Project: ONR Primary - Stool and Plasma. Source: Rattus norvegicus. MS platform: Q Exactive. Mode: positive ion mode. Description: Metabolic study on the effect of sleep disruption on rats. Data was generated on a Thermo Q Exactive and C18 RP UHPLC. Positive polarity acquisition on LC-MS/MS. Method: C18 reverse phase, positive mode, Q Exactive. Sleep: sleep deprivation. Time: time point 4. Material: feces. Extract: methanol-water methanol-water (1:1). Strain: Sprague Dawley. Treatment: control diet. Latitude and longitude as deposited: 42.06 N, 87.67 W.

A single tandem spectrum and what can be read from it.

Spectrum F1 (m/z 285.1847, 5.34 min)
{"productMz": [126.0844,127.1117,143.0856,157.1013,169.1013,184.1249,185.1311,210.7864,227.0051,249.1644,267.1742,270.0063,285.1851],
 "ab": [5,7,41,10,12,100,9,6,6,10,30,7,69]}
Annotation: Composition C19H25O2+; not identified further.
Annotated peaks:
285.1851 C19H25O2+ precursor
267.1742 C19H23O+
249.1644 C19H21+
184.1249 C14H16+•
169.1013 C13H13+
157.1013 C12H13+
143.0856 C11H11+
127.1117 C8H15O+
